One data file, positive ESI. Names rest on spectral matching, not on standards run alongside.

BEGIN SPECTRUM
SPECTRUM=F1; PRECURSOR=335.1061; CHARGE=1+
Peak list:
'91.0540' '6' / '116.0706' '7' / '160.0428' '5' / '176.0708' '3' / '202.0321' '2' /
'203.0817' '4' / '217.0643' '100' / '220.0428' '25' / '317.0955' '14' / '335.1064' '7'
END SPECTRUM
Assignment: Putatively Penicillin G (C16H18N2O4S, [M+H]+): CC1(C)SC2C(N=C(O)Cc3ccccc3)C(=O)N2C1C(=O)O. tR 162 s.
Peaks:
- 335.1064 precursor
- 317.0955 C16H17N2O3S+ (loss of H2O)
- 220.0428 C11H10NO2S+
- 217.0643 C8H13N2O3S+
- 203.0817 C11H11N2O2+
- 176.0708 C10H10NO2+
- 160.0428 C6H10NO2S+
- 116.0706 C5H10NO2+
- 91.0540 C7H7+ benzyl/tropylium

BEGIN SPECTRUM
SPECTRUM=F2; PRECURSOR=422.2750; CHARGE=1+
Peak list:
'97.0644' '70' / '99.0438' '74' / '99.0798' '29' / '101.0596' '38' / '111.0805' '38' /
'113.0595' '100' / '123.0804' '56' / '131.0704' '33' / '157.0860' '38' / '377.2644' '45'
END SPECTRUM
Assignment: C20H40NO8+; most likely C20H36O8 as [M+NH4]+. No structure assigned. Confidence 0.94. tR 187 s.
Peaks:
- 157.0860 C8H13O3+
- 131.0704 C6H11O3+
- 123.0804 C8H11O+
- 113.0595 C6H9O2+
- 111.0805 C7H11O+
- 101.0596 C5H9O2+
- 99.0798 C6H11O+
- 99.0438 C5H7O2+
- 97.0644 C6H9O+

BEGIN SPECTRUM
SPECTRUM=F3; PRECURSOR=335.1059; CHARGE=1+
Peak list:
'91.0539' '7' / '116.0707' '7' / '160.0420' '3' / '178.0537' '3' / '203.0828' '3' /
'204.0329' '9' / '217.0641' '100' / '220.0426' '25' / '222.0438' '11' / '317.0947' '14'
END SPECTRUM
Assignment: [M+H]+ of C16H18N2O4S. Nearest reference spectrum Penicillin G, CC1(C)SC2C(N=C(O)Cc3ccccc3)C(=O)N2C1C(=O)O; the fit is partial, so an isomer is as likely. Belongs to Organic acids and derivatives / Carboxylic acids and derivatives. tR 230 s.
Peaks:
- 317.0947 C16H17N2O3S+ (loss of H2O)
- 220.0426 C11H10NO2S+
- 217.0641 C8H13N2O3S+
- 160.0420 C6H10NO2S+
- 116.0707 C5H10NO2+
- 91.0539 C7H7+

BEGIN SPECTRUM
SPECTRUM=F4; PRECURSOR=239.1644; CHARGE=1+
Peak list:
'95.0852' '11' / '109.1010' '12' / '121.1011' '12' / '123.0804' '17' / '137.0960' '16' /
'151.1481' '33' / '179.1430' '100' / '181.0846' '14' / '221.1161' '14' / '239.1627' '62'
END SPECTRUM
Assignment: Ion formula C14H23O3+; adduct and structure open. Confidence 0.99. tR 256 s.
Peaks:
- 239.1627 precursor
- 179.1430 C12H19O+ (loss of C2H4O2)
- 151.1481 C11H19+ (loss of C3H4O3)
- 137.0960 C9H13O+
- 123.0804 C8H11O+
- 121.1011 C9H13+
- 109.1010 C8H13+
- 95.0852 C7H11+

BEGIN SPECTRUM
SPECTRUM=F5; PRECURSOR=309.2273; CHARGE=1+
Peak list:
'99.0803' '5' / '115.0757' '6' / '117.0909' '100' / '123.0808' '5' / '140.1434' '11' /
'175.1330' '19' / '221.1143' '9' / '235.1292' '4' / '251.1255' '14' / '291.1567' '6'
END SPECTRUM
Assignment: C15H33O6+; most likely C15H32O6 as [M+H]+. No structure assigned. Confidence 0.96. tR 273 s.
Possible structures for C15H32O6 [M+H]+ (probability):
- PPG (5), CC(O)COC(C)COC(C)COC(C)COC(C)CO (0.26)
- OCCCOCCCOCCCOCCCOCCCO (0.06)
- CC(O)COCC(C)OC(C)COCC(C)OC(C)CO (0.05)
- COC(C)COCC(C)OCCOC(C)COCC(C)O (0.03)
- other (0.60)
Peaks:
- 175.1330 C9H19O3+
- 123.0808 C8H11O+
- 117.0909 C6H13O2+
- 115.0757 C6H11O2+
- 99.0803 C6H11O+

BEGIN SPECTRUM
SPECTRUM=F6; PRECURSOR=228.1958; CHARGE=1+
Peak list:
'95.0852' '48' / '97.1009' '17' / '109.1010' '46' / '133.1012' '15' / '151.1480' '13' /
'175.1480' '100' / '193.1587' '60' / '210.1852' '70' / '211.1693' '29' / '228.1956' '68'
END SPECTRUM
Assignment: Ion formula C13H26NO2+; adduct and structure open. Likely class: Fatty Acyls. Confidence 1.00. tR 334 s.
Peaks:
- 228.1956 precursor
- 211.1693 C13H23O2+ (loss of NH3)
- 210.1852 C13H24NO+ (loss of H2O)
- 193.1587 C13H21O+ (loss of H2O + NH3)
- 175.1480 C13H19+ (loss of 2 H2O + NH3)
- 151.1480 C11H19+ (loss of C2H7NO2)
- 133.1012 C10H13+ (loss of C3H13NO2)
- 109.1010 C8H13+
- 97.1009 C7H13+
- 95.0852 C7H11+

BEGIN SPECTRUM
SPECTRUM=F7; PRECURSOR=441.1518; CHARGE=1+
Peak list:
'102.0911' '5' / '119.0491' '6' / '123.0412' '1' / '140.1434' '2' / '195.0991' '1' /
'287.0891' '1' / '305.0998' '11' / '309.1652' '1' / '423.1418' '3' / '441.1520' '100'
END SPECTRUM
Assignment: C22H26NaO8+; most likely C22H26O8 as [M+Na]+. No structure assigned. Likely class: Benzene and substituted derivatives. Confidence 0.91. tR 336 s.
Possible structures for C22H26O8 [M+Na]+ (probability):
- Cc1ccc(C(=O)OCC(O)C(O)C(O)C(O)COC(=O)c2ccc(C)cc2)cc1 (in silico) (0.13)
- O=C(Cc1ccccc1)OCC(O)C(O)C(O)C(O)COC(=O)Cc1ccccc1 (0.03)
- other (0.84)
Peaks:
- 441.1520 precursor
- 423.1418 C22H24NaO7+ (loss of H2O)
- 305.0998 C14H18NaO6+
- 287.0891 C14H16NaO5+
- 195.0991 C9H16NaO3+
- 123.0412 C5H8NaO2+
- 119.0491 C8H7O+

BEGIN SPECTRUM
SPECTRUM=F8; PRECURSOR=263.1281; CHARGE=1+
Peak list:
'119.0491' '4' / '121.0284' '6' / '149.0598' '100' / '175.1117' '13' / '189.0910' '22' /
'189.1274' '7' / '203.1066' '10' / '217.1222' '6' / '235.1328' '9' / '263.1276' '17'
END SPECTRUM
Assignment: Ion formula C15H19O4+; adduct and structure open. Confidence 1.00. tR 387 s.
Peaks:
- 263.1276 precursor
- 235.1328 C14H19O3+ (loss of CO)
- 217.1222 C14H17O2+ (loss of CH2O2)
- 203.1066 C13H15O2+ (loss of C2H4O2)
- 189.1274 C13H17O+ (loss of C2H2O3)
- 189.0910 C12H13O2+ (loss of C3H6O2)
- 175.1117 C12H15O+ (loss of C3H4O3)
- 149.0598 C9H9O2+
- 121.0284 C7H5O2+
- 119.0491 C8H7O+

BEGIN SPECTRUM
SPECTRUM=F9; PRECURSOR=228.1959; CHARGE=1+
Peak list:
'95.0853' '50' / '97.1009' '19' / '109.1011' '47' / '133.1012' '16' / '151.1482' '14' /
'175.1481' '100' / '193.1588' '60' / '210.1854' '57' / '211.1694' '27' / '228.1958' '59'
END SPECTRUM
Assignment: Ion formula C13H26NO2+; adduct and structure open. Likely class: Fatty Acyls. Confidence 1.00. tR 396 s.
Peaks:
- 228.1958 precursor
- 211.1694 C13H23O2+ (loss of NH3)
- 210.1854 C13H24NO+ (loss of H2O)
- 193.1588 C13H21O+ (loss of H2O + NH3)
- 175.1481 C13H19+ (loss of 2 H2O + NH3)
- 151.1482 C11H19+ (loss of C2H7NO2)
- 133.1012 C10H13+ (loss of C3H13NO2)
- 109.1011 C8H13+
- 97.1009 C7H13+
- 95.0853 C7H11+

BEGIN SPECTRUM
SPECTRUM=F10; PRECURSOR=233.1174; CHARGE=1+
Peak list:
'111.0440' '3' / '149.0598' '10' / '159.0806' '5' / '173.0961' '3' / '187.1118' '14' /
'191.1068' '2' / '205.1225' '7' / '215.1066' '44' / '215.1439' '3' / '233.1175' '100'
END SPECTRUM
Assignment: Ion formula C14H17O3+; adduct and structure open. Confidence 0.99. tR 408 s.
Peaks:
- 233.1175 precursor
- 215.1066 C14H15O2+ (loss of H2O)
- 205.1225 C13H17O2+ (loss of CO)
- 191.1068 C12H15O2+ (loss of C2H2O)
- 187.1118 C13H15O+ (loss of CH2O2)
- 173.0961 C12H13O+ (loss of C2H4O2)
- 159.0806 C11H11O+ (loss of C3H6O2)
- 149.0598 C9H9O2+ (loss of C5H8O)
- 111.0440 C6H7O2+

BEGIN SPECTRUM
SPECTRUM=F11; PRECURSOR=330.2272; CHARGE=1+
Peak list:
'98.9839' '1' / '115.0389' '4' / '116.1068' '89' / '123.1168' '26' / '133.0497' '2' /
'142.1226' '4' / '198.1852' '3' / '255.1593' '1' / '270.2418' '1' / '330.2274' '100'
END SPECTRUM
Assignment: C17H32NO5+; most likely C17H31NO5 as [M+H]+. No structure assigned. Likely class: Fatty Acyls. Confidence 0.96. tR 427 s.
Possible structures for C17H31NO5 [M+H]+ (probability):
- COCCN1C(C)(C)CC(OC(=O)CCCC(=O)O)CC1(C)C (in silico) (0.09)
- COCCN1C(C)(C)CC(OC(=O)CCC(=O)OC)CC1(C)C (in silico) (0.06)
- other (0.85)
Peaks:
- 330.2274 precursor
- 142.1226 C8H16NO+
- 123.1168 C9H15+
- 116.1068 C6H14NO+
- 115.0389 C5H7O3+

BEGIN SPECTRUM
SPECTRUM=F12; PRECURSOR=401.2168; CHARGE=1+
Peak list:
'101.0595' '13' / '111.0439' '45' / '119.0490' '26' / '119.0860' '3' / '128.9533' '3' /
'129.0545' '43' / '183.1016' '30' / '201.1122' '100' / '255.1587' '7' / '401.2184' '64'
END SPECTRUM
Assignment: Ion formula C20H33O8+; adduct and structure open. Likely class: Carboxylic acids and derivatives. Confidence 1.00. tR 454 s.
Peaks:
- 401.2184 precursor
- 255.1587 C14H23O4+
- 201.1122 C10H17O4+
- 183.1016 C10H15O3+
- 129.0545 C6H9O3+
- 119.0490 C8H7O+
- 111.0439 C6H7O2+
- 101.0595 C5H9O2+

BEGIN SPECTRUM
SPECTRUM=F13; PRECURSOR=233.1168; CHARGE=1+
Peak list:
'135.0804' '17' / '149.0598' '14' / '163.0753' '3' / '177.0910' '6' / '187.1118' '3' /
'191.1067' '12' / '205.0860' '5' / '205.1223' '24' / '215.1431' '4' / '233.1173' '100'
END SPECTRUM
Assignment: Ion formula C14H17O3+; adduct and structure open. Confidence 0.99. tR 490 s.
Peaks:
- 233.1173 precursor
- 205.1223 C13H17O2+ (loss of CO)
- 205.0860 C12H13O3+ (loss of C2H4)
- 191.1067 C12H15O2+ (loss of C2H2O)
- 187.1118 C13H15O+ (loss of CH2O2)
- 177.0910 C11H13O2+ (loss of C3H4O)
- 163.0753 C10H11O2+ (loss of C4H6O)
- 149.0598 C9H9O2+ (loss of C5H8O)
- 135.0804 C9H11O+ (loss of C5H6O2)

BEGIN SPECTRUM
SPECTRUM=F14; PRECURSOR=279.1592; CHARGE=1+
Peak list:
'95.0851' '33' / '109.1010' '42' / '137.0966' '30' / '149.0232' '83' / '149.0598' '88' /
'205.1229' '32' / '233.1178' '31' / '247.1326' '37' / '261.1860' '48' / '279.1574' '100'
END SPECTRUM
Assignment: Ion formula C16H23O4+; adduct and structure open. Confidence 1.00. tR 539 s.
Peaks:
- 279.1574 precursor
- 247.1326 C15H19O3+ (loss of CH4O)
- 233.1178 C14H17O3+ (loss of C2H6O)
- 205.1229 C13H17O2+ (loss of C3H6O2)
- 149.0598 C9H9O2+
- 149.0232 C8H5O3+
- 137.0966 C9H13O+
- 109.1010 C8H13+
- 95.0851 C7H11+

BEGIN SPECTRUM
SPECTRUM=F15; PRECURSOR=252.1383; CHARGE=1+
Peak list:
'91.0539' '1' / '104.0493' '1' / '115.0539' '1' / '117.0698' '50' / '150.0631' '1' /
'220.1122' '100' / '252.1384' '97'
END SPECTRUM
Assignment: Ion formula C17H18NO+; adduct and structure open. Confidence 0.99. tR 565 s.
Peaks:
- 252.1384 precursor
- 220.1122 C16H14N+ (loss of CH4O)
- 117.0698 C9H9+

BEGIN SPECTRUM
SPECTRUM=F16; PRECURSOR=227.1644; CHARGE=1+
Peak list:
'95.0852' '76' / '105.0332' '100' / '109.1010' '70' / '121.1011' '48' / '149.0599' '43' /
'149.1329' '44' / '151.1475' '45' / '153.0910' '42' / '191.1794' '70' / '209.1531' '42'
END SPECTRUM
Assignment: Ion formula C13H23O3+; adduct and structure open. Confidence 0.99. tR 575 s.
Peaks:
- 209.1531 C13H21O2+ (loss of H2O)
- 153.0910 C9H13O2+ (loss of C4H10O)
- 151.1475 C11H19+ (loss of C2H4O3)
- 149.1329 C11H17+ (loss of C2H6O3)
- 121.1011 C9H13+
- 109.1010 C8H13+
- 105.0332 C7H5O+
- 95.0852 C7H11+

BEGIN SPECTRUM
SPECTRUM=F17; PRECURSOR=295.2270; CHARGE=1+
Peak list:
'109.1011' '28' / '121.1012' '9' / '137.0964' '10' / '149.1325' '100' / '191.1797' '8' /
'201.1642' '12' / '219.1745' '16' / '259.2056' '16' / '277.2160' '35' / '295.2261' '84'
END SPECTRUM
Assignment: Ion formula C18H31O3+; adduct and structure open. Confidence 1.00. tR 584 s.
Peaks:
- 295.2261 precursor
- 277.2160 C18H29O2+ (loss of H2O)
- 259.2056 C18H27O+ (loss of 2 H2O)
- 219.1745 C15H23O+ (loss of C3H8O2)
- 201.1642 C15H21+ (loss of C3H10O3)
- 191.1797 C14H23+
- 149.1325 C11H17+
- 137.0964 C9H13O+
- 121.1012 C9H13+
- 109.1011 C8H13+

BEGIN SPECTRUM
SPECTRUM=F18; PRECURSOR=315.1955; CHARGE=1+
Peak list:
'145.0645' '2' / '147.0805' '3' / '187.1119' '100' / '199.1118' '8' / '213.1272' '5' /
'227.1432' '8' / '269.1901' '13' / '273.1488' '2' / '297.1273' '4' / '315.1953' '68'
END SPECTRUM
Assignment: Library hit: 1,4a-dimethyl-9-oxo-7-propan-2-yl-3,4,10,10a-tetrahydro-2H-phenanthrene-1-carboxylic acid; C20H26O3; [M+H]+; CC(C)c1ccc2c(c1)C(=O)CC1C(C)(C(=O)O)CCCC21C. Stereochemistry is not determined. tR 592 s.
Peaks:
- 315.1953 precursor
- 273.1488 C17H21O3+ (loss of C3H6)
- 269.1901 C19H25O+ (loss of CH2O2)
- 227.1432 C16H19O+ (loss of C4H8O2)
- 213.1272 C15H17O+
- 199.1118 C14H15O+
- 187.1119 C13H15O+
- 147.0805 C10H11O+
- 145.0645 C10H9O+

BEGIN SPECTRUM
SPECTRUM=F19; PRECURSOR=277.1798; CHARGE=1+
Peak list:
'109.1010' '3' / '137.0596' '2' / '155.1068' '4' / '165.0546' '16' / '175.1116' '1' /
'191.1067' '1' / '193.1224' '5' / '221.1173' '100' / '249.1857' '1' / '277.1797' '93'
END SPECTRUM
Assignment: Ion formula C17H25O3+; adduct and structure open. Confidence 1.00. tR 597 s.
Peaks:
- 277.1797 precursor
- 221.1173 C13H17O3+ (loss of C4H8)
- 193.1224 C12H17O2+ (loss of C5H8O)
- 165.0546 C9H9O3+

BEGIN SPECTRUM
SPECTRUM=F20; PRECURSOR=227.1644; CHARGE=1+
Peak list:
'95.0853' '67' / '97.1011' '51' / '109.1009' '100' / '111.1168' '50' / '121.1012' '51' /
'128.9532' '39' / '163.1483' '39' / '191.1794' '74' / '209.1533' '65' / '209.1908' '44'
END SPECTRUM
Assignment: Ion formula C13H23O3+; adduct and structure open. Confidence 0.97. tR 635 s.
Peaks:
- 209.1533 C13H21O2+ (loss of H2O)
- 163.1483 C12H19+ (loss of CH2O2 + H2O)
- 121.1012 C9H13+
- 111.1168 C8H15+
- 109.1009 C8H13+
- 97.1011 C7H13+
- 95.0853 C7H11+

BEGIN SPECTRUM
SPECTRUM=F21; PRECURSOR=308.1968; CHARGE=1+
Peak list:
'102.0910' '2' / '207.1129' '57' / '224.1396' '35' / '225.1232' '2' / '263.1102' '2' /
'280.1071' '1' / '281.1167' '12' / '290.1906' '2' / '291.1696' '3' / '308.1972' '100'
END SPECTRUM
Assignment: C16H26N3O3+; most likely C16H25N3O3 as [M+H]+. No structure assigned. Confidence 0.96. tR 638 s.
Peaks:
- 308.1972 precursor
- 291.1696 C16H23N2O3+ (loss of NH3)
- 224.1396 C11H18N3O2+ (loss of C5H8O)
- 207.1129 C11H15N2O2+

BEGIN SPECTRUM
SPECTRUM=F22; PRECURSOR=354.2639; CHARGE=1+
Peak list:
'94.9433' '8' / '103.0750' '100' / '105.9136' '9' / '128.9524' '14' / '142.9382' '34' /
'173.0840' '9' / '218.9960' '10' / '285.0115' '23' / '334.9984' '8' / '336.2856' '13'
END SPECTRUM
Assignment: Ion formula C20H36NO4+; adduct and structure open. Confidence 0.92. tR 652 s.
Peaks:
- 103.0750 C5H11O2+

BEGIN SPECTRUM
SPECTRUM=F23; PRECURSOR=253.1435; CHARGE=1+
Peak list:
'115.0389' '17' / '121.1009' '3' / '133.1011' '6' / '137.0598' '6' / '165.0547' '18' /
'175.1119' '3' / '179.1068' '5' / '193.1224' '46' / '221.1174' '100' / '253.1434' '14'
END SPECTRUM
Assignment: C14H21O4+; most likely C14H20O4 as [M+H]+. No structure assigned. Confidence 0.96. tR 655 s.
Possible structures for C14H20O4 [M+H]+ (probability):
- COC(=O)CCC(=O)C1=C(C)C(=O)CCC1(C)C (in silico) (0.09)
- COC(=O)C1(C)CC2C(=O)CC1(C)C(=O)C2(C)C (0.07)
- other (0.84)
Peaks:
- 253.1434 precursor
- 221.1174 C13H17O3+ (loss of CH4O)
- 193.1224 C12H17O2+ (loss of C2H4O2)
- 179.1068 C11H15O2+ (loss of C3H6O2)
- 165.0547 C9H9O3+ (loss of C5H12O)
- 137.0598 C8H9O2+
- 133.1011 C10H13+
- 115.0389 C5H7O3+

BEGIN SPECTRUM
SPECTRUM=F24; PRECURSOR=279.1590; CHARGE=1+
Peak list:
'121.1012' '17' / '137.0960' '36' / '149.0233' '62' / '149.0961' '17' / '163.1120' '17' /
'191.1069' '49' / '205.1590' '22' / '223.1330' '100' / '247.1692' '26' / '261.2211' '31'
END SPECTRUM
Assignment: C16H23O4+; most likely C16H22O4 as [M+H]+. No structure assigned. Likely class: Benzene and substituted derivatives. Confidence 0.96. tR 662 s.
Possible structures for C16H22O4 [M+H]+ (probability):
- Dibutyl phthalate, CCCCOC(=O)c1ccccc1C(=O)OCCCC (0.19)
- Diisobutyl phthalate, CC(C)COC(=O)c1ccccc1C(=O)OCC(C)C (0.12)
- other (0.69)
Peaks:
- 223.1330 C13H19O3+ (loss of C3H4O)
- 205.1590 C14H21O+ (loss of C2H2O3)
- 191.1069 C12H15O2+ (loss of C4H8O2)
- 163.1120 C11H15O+
- 149.0961 C10H13O+
- 149.0233 C8H5O3+
- 137.0960 C9H13O+
- 121.1012 C9H13+

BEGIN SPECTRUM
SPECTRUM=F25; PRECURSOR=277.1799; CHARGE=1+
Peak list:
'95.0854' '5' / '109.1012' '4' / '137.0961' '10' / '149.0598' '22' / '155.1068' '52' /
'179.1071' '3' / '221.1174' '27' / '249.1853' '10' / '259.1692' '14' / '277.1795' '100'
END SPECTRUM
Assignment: Ion formula C17H25O3+; adduct and structure open. Confidence 0.97. tR 677 s.
Peaks:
- 277.1795 precursor
- 259.1692 C17H23O2+ (loss of H2O)
- 249.1853 C16H25O2+ (loss of CO)
- 221.1174 C13H17O3+ (loss of C4H8)
- 179.1071 C11H15O2+ (loss of C6H10O)
- 155.1068 C9H15O2+
- 149.0598 C9H9O2+
- 137.0961 C9H13O+
- 109.1012 C8H13+
- 95.0854 C7H11+

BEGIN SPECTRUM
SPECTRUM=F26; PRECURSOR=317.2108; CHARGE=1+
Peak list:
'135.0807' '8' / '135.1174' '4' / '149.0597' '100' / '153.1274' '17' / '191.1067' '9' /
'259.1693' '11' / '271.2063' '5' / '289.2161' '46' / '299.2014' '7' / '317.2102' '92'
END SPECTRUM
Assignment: Ion formula C20H29O3+; adduct and structure open. Confidence 0.99. tR 699 s.
Peaks:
- 317.2102 precursor
- 299.2014 C20H27O2+ (loss of H2O)
- 289.2161 C19H29O2+ (loss of CO)
- 271.2063 C19H27O+ (loss of CH2O2)
- 259.1693 C17H23O2+ (loss of C3H6O)
- 191.1067 C12H15O2+
- 153.1274 C10H17O+
- 149.0597 C9H9O2+
- 135.1174 C10H15+
- 135.0807 C9H11O+

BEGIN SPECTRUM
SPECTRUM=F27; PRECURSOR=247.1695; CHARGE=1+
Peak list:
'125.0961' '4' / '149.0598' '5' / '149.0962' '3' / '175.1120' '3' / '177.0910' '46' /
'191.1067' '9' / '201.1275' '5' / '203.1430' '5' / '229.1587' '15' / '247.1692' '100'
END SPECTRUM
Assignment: Ion formula C16H23O2+; adduct and structure open. Confidence 1.00. tR 712 s.
Peaks:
- 247.1692 precursor
- 229.1587 C16H21O+ (loss of H2O)
- 203.1430 C14H19O+ (loss of C2H4O)
- 201.1275 C14H17O+ (loss of C2H6O)
- 191.1067 C12H15O2+ (loss of C4H8)
- 177.0910 C11H13O2+ (loss of C5H10)
- 175.1120 C12H15O+ (loss of C4H8O)
- 149.0962 C10H13O+ (loss of C6H10O)
- 149.0598 C9H9O2+ (loss of C7H14)
- 125.0961 C8H13O+

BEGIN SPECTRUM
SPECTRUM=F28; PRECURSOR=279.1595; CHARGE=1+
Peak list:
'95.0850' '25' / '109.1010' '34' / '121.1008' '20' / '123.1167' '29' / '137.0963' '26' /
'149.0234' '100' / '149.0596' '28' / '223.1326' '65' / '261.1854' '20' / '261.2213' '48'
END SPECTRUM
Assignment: C16H23O4+; most likely C16H22O4 as [M+H]+. No structure assigned. Likely class: Benzene and substituted derivatives. Confidence 0.95. tR 722 s.
Possible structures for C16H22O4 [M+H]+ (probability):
- Dibutyl phthalate, CCCCOC(=O)c1ccccc1C(=O)OCCCC (0.19)
- Diisobutyl phthalate, CC(C)COC(=O)c1ccccc1C(=O)OCC(C)C (0.12)
- other (0.69)
Peaks:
- 223.1326 C13H19O3+ (loss of C3H4O)
- 149.0596 C9H9O2+
- 149.0234 C8H5O3+
- 137.0963 C9H13O+
- 123.1167 C9H15+
- 121.1008 C9H13+
- 109.1010 C8H13+
- 95.0850 C7H11+

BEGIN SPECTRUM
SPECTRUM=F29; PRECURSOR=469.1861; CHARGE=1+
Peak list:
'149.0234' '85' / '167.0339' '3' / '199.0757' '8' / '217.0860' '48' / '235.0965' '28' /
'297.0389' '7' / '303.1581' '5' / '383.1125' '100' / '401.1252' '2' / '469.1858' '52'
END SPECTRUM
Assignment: Tentative composition C26H29O8+. Confidence 0.58. tR 726 s.
Peaks:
- 469.1858 precursor
- 383.1125 C21H19O7+ (loss of C5H10O)
- 303.1581 C18H23O4+
- 297.0389 C16H9O6+
- 235.0965 C13H15O4+
- 217.0860 C13H13O3+
- 199.0757 C13H11O2+
- 149.0234 C8H5O3+

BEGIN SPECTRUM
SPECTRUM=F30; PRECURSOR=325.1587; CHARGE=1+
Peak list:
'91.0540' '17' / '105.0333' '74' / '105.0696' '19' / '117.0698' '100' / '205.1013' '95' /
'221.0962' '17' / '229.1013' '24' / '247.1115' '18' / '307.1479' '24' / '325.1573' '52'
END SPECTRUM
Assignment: Ion formula C24H21O+; adduct and structure open. Confidence 0.95. tR 735 s.
Peaks:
- 325.1573 precursor
- 307.1479 C24H19+ (loss of H2O)
- 247.1115 C18H15O+ (loss of C6H6)
- 229.1013 C18H13+ (loss of C6H8O)
- 221.0962 C16H13O+
- 205.1013 C16H13+
- 117.0698 C9H9+
- 105.0696 C8H9+
- 105.0333 C7H5O+
- 91.0540 C7H7+

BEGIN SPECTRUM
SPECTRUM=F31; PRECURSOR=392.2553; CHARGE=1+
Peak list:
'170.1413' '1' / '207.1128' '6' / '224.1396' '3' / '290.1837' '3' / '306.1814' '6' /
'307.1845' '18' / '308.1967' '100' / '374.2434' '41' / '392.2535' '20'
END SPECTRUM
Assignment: C21H34N3O4+; most likely C21H33N3O4 as [M+H]+. No structure assigned. Likely class: Benzene and substituted derivatives. Confidence 0.98. tR 738 s.
Possible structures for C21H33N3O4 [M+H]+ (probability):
- CC(C)(C)C(=O)Nc1cc(NC(=O)C(C)(C)C)c(O)c(NC(=O)C(C)(C)C)c1 (in silico) (0.04)
- CC(C)CC(=O)Nc1cc(NC(=O)CC(C)C)c(O)c(NC(=O)CC(C)C)c1 (in silico) (0.04)
- CCCCC(=O)Nc1cc(NC(=O)CCCC)c(O)c(NC(=O)CCCC)c1 (in silico) (0.03)
- other (0.89)
Peaks:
- 392.2535 precursor
- 374.2434 C21H32N3O3+ (loss of H2O)
- 308.1967 C16H26N3O3+ (loss of C5H8O)
- 306.1814 C16H24N3O3+ (loss of C5H10O)
- 207.1128 C11H15N2O2+

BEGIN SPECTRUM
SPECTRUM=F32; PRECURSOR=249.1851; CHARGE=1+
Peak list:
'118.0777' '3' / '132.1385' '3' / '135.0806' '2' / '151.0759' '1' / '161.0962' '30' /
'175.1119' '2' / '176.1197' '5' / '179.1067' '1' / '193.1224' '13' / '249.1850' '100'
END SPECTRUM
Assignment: Ion formula C16H25O2+; adduct and structure open. Confidence 1.00. tR 756 s.
Peaks:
- 249.1850 precursor
- 193.1224 C12H17O2+ (loss of C4H8)
- 179.1067 C11H15O2+ (loss of C5H10)
- 176.1197 C12H16O+•
- 175.1119 C12H15O+ (loss of C4H10O)
- 161.0962 C11H13O+ (loss of C5H12O)
- 151.0759 C9H11O2+ (loss of C7H14)
- 135.0806 C9H11O+
- 118.0777 C9H10+•

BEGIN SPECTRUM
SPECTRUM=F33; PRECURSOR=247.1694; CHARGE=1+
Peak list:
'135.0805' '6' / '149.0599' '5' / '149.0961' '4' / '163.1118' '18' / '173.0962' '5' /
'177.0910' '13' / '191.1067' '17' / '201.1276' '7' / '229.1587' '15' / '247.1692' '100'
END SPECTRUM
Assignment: C16H23O2+; most likely C16H22O2 as [M+H]+. No structure assigned. Confidence 0.94. tR 774 s.
Peaks:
- 247.1692 precursor
- 229.1587 C16H21O+ (loss of H2O)
- 201.1276 C14H17O+ (loss of C2H6O)
- 191.1067 C12H15O2+ (loss of C4H8)
- 177.0910 C11H13O2+ (loss of C5H10)
- 173.0962 C12H13O+ (loss of C4H10O)
- 163.1118 C11H15O+ (loss of C5H8O)
- 149.0961 C10H13O+ (loss of C6H10O)
- 149.0599 C9H9O2+ (loss of C7H14)
- 135.0805 C9H11O+

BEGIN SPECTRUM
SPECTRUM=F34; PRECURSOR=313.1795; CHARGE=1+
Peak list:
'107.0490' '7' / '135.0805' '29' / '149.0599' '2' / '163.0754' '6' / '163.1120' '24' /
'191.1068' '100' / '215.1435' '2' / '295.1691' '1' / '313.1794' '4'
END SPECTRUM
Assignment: Ion formula C20H25O3+; adduct and structure open. Confidence 1.00. tR 811 s.
Peaks:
- 313.1794 precursor
- 191.1068 C12H15O2+
- 163.1120 C11H15O+
- 163.0754 C10H11O2+
- 135.0805 C9H11O+
- 107.0490 C7H7O+

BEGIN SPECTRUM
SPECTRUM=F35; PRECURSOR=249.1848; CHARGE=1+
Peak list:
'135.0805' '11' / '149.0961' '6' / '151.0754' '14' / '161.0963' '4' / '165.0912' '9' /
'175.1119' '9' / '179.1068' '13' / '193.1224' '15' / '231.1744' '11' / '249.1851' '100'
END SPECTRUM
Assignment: C16H25O2+; most likely C16H24O2 as [M+H]+. No structure assigned. Confidence 0.96. tR 817 s.
Peaks:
- 249.1851 precursor
- 231.1744 C16H23O+ (loss of H2O)
- 193.1224 C12H17O2+ (loss of C4H8)
- 179.1068 C11H15O2+ (loss of C5H10)
- 175.1119 C12H15O+ (loss of C4H10O)
- 165.0912 C10H13O2+ (loss of C6H12)
- 161.0963 C11H13O+ (loss of C5H12O)
- 151.0754 C9H11O2+ (loss of C7H14)
- 149.0961 C10H13O+
- 135.0805 C9H11O+

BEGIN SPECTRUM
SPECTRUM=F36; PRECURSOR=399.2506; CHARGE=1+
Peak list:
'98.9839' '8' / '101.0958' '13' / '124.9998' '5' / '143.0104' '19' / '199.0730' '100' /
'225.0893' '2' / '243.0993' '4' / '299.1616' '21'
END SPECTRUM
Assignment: C18H39O7P, seen as [M+H]+. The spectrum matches Tri(butoxyethyl)phosphate, CCCCOCCOP(=O)(OCCOCCCC)OCCOCCCC (MSI level 2). Class: Organic acids and derivatives > Organic phosphoric acids and derivatives. tR 835 s.
Peaks:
- 299.1616 C12H28O6P+ from *OP(=O)(OCCOCCCC)OCCOCCCC
- 243.0993 C8H20O6P+
- 225.0893 C8H18O5P+
- 199.0730 C6H16O5P+
- 143.0104 C2H8O5P+
- 124.9998 C2H6O4P+
- 101.0958 C6H13O+ from *CCOCCCC
- 98.9839 H4O4P+

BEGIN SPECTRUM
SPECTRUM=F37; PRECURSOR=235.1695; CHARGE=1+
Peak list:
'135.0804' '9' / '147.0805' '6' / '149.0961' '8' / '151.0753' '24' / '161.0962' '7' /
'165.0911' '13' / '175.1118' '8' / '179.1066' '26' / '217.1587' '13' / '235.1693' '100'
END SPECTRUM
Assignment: C15H23O2+; most likely C15H22O2 as [M+H]+. No structure assigned. Likely class: Organooxygen compounds. Confidence 0.97. tR 859 s.
Peaks:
- 235.1693 precursor
- 217.1587 C15H21O+ (loss of H2O)
- 179.1066 C11H15O2+ (loss of C4H8)
- 175.1118 C12H15O+ (loss of C3H8O)
- 165.0911 C10H13O2+ (loss of C5H10)
- 161.0962 C11H13O+ (loss of C4H10O)
- 151.0753 C9H11O2+ (loss of C6H12)
- 149.0961 C10H13O+ (loss of C5H10O)
- 147.0805 C10H11O+ (loss of C5H12O)
- 135.0804 C9H11O+

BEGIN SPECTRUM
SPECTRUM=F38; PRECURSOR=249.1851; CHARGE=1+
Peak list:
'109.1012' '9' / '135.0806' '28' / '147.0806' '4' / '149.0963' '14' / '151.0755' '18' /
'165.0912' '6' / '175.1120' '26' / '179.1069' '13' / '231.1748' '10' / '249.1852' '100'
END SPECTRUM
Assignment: C16H25O2+; most likely C16H24O2 as [M+H]+. No structure assigned. Confidence 0.97. tR 878 s.
Peaks:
- 249.1852 precursor
- 231.1748 C16H23O+ (loss of H2O)
- 179.1069 C11H15O2+ (loss of C5H10)
- 175.1120 C12H15O+ (loss of C4H10O)
- 165.0912 C10H13O2+ (loss of C6H12)
- 151.0755 C9H11O2+ (loss of C7H14)
- 149.0963 C10H13O+
- 147.0806 C10H11O+
- 135.0806 C9H11O+
- 109.1012 C8H13+

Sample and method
Organism or sample type: Homo sapiens
Mass spectrometer: LTQ Orbitrap Velos
Preparation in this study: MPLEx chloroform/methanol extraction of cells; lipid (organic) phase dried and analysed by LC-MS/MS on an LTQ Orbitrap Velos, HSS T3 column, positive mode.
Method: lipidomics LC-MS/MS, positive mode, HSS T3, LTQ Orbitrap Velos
Time: 36 h
Material: primary lung fibroblasts
Treatment: icMERS-CoV infection
Title: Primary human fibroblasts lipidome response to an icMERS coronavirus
